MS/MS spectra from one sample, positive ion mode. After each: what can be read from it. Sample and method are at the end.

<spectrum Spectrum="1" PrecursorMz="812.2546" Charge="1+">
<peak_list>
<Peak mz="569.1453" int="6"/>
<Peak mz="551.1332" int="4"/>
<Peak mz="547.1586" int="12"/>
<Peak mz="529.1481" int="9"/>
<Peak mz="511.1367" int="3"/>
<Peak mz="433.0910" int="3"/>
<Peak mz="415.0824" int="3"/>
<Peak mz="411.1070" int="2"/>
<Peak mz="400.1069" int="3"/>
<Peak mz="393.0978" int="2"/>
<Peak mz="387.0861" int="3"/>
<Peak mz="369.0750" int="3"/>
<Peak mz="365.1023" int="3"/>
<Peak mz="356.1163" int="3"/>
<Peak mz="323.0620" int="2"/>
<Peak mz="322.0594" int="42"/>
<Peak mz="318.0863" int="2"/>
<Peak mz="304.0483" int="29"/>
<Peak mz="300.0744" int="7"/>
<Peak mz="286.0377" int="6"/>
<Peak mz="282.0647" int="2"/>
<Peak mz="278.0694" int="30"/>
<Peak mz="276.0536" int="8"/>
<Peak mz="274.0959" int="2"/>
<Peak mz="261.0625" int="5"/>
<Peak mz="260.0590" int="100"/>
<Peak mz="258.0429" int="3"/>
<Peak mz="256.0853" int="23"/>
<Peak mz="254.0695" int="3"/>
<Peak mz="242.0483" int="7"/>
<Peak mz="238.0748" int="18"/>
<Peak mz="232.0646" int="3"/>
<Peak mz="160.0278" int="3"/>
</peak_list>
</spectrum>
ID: Unknown. tR 139 s.

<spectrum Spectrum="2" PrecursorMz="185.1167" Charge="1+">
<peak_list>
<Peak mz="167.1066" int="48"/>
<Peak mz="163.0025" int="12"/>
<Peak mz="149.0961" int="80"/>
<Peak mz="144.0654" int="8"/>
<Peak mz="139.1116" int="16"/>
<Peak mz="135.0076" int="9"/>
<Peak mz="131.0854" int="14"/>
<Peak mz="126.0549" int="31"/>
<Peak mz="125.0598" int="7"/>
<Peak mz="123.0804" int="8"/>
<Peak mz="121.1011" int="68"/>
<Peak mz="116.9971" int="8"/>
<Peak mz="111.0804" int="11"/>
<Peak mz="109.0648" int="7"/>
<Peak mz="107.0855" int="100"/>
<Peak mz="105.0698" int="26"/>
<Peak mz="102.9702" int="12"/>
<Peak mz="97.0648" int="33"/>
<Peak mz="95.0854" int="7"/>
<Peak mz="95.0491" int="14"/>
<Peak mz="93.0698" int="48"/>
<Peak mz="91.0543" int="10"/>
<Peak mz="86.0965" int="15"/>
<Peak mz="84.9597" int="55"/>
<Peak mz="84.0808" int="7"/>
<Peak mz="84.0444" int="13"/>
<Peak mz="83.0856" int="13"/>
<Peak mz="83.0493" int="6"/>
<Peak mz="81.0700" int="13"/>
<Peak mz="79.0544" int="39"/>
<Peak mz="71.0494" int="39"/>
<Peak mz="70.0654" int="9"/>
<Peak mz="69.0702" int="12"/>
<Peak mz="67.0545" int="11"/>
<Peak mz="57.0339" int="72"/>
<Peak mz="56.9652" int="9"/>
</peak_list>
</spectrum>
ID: Level 4: C10H17O3+. tR 142 s.
Assigned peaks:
  167.1066 = C10H15O2+ (loss of H2O)
  149.0961 = C10H13O+ (loss of 2 H2O)
  139.1116 = C9H15O+ (loss of CH2O2)
  131.0854 = C10H11+ (loss of 3 H2O)
  125.0598 = C7H9O2+ (loss of C3H8O)
  123.0804 = C8H11O+ (loss of C2H6O2)
  121.1011 = C9H13+ (loss of CH2O2 + H2O)
  111.0804 = C7H11O+ (loss of C3H6O2)
  109.0648 = C7H9O+ (loss of C3H8O2)
  107.0855 = C8H11+ (loss of C2H6O3)
  105.0698 = C8H9+ (loss of C2H8O3)
  97.0648 = C6H9O+ (loss of C4H8O2)
  95.0854 = C7H11+ (loss of C3H6O3)
  95.0491 = C6H7O+ (loss of C4H10O2)
  93.0698 = C7H9+ (loss of C3H8O3)
  91.0543 = C7H7+ (loss of C3H10O3)
  83.0856 = C6H11+
  83.0493 = C5H7O+
  81.0700 = C6H9+
  79.0544 = C6H7+
  71.0494 = C4H7O+
  69.0702 = C5H9+
  67.0545 = C5H7+
  57.0339 = C3H5O+

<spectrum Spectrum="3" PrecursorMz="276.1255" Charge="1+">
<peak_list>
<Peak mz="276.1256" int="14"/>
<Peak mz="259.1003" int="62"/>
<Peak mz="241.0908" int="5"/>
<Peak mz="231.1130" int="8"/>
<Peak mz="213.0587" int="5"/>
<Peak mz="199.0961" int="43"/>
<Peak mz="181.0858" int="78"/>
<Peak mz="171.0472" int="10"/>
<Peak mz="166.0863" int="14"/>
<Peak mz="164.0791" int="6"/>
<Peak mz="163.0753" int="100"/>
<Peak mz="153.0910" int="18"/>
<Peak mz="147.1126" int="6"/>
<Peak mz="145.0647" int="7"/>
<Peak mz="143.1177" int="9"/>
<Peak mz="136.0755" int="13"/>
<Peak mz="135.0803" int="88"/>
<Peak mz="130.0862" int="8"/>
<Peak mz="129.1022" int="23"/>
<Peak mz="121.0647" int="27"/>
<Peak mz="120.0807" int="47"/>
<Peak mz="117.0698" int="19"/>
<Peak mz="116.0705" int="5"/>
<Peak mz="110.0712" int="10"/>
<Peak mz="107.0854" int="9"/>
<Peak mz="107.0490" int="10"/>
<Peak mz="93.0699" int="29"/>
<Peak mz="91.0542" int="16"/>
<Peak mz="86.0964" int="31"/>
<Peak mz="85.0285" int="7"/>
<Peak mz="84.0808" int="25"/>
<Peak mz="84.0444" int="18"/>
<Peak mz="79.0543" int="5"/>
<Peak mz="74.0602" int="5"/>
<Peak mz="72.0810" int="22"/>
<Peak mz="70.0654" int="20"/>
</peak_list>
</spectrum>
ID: Ion formula C12H22NO4S+; adduct and structure open. (p = 1.00). tR 143 s.
Assigned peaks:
  276.1256 = C12H22NO4S+ (precursor)
  259.1003 = C12H19O4S+ (loss of NH3)
  213.0587 = C10H13O3S+ (loss of C2H9NO)
  199.0961 = C10H15O4+ (loss of C2H7NS)
  181.0858 = C10H13O3+ (loss of C2H9NOS)
  171.0472 = C8H11O2S+
  166.0863 = C9H12NO2+
  163.0753 = C10H11O2+
  153.0910 = C9H13O2+
  145.0647 = C10H9O+
  135.0803 = C9H11O+
  121.0647 = C8H9O+
  117.0698 = C9H9+
  107.0854 = C8H11+
  107.0490 = C7H7O+
  93.0699 = C7H9+
  91.0542 = C7H7+
  85.0285 = C4H5O2+
  79.0543 = C6H7+

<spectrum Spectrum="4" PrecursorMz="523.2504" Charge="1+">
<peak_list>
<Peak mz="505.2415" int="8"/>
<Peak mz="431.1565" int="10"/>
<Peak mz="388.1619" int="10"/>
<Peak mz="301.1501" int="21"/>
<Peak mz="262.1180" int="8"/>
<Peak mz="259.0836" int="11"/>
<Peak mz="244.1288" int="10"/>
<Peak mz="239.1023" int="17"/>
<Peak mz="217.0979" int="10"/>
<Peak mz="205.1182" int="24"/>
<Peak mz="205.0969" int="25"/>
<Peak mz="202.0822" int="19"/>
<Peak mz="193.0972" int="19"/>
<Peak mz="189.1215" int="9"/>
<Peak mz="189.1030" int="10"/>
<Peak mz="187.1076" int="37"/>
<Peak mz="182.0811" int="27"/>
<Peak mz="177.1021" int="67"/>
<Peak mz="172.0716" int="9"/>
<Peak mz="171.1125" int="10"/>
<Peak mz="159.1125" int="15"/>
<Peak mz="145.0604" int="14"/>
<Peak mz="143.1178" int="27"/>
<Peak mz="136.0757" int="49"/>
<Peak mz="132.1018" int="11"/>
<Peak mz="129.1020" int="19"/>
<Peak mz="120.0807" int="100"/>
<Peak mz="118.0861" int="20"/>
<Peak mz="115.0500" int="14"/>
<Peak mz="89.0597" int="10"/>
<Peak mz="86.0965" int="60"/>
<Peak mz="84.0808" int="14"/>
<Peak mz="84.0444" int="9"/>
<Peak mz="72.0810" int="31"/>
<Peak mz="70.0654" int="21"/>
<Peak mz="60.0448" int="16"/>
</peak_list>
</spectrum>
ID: C23H35N6O8+; most likely C23H34N6O8 as [M+H]+. No structure assigned. Class: Polypeptides. (p = 0.97). tR 143 s.
Assigned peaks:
  505.2415 = C23H33N6O7+ (loss of H2O)
  431.1565 = C20H23N4O7+ (loss of C3H12N2O)
  388.1619 = C18H22N5O5+
  301.1501 = C12H21N4O5+
  262.1180 = C13H16N3O3+
  244.1288 = C10H18N3O4+
  239.1023 = C11H15N2O4+
  217.0979 = C12H13N2O2+
  205.1182 = C8H17N2O4+
  205.0969 = C11H13N2O2+
  202.0822 = C7H12N3O4+
  193.0972 = C10H13N2O2+
  189.1030 = C11H13N2O+
  187.1076 = C8H15N2O3+
  182.0811 = C9H12NO3+
  177.1021 = C10H13N2O+
  172.0716 = C6H10N3O3+
  171.1125 = C8H15N2O2+
  159.1125 = C7H15N2O2+
  145.0604 = C5H9N2O3+
  143.1178 = C7H15N2O+
  136.0757 = C8H10NO+
  132.1018 = C6H14NO2+
  129.1020 = C6H13N2O+
  120.0807 = C8H10N+
  118.0861 = C5H12NO2+
  115.0500 = C4H7N2O2+
  89.0597 = C4H9O2+
  86.0965 = C5H12N+
  84.0808 = C5H10N+
  84.0444 = C4H6NO+
  72.0810 = C4H10N+
  70.0654 = C4H8N+
  60.0448 = C2H6NO+

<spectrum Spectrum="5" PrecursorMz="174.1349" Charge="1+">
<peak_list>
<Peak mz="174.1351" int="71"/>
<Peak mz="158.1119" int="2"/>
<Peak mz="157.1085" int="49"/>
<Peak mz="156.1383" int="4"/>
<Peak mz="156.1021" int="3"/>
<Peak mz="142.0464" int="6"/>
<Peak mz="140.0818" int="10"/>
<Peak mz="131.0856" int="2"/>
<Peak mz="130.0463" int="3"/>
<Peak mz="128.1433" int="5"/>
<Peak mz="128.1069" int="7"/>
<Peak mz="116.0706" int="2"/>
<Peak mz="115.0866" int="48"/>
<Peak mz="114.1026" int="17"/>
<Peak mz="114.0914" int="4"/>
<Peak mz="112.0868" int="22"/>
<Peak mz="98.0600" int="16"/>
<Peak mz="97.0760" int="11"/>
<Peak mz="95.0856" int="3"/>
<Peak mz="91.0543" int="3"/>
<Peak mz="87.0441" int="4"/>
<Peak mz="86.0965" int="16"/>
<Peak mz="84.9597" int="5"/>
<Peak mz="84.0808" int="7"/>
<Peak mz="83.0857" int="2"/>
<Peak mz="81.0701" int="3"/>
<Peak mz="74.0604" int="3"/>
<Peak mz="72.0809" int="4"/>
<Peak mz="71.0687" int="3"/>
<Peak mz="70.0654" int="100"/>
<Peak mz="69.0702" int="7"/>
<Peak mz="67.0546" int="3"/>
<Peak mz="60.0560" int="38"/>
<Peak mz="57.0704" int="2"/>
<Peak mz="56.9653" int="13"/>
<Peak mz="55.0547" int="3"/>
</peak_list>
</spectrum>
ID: C6H16N5O+; most likely C6H15N5O as [M+H]+. No structure assigned. (p = 0.94). tR 151 s.
Ranked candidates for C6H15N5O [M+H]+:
  2-amino-5-carbamimidamidopentanimidic acid, N=C(N)NCCCC(N)C(N)=O, p=25%
  not listed, p=75%
Assigned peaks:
  174.1351 = C6H16N5O+ (precursor)
  157.1085 = C6H13N4O+ (loss of NH3)
  115.0866 = C5H11N2O+ (loss of CH5N3)
  114.1026 = C5H12N3+ (loss of CH4N2O)
  112.0868 = C5H10N3+ (loss of CH6N2O)
  97.0760 = C5H9N2+ (loss of CH7N3O)
  72.0809 = C4H10N+
  70.0654 = C4H8N+

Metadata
Source: Homo sapiens
Instrument: Q Exactive
Study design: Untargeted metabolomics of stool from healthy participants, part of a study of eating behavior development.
Clinical group: healthy
Method: C18 RP-UHPLC, Q Exactive, positive mode
Material: stool
Extract: ethanol-water (9:1)
Title: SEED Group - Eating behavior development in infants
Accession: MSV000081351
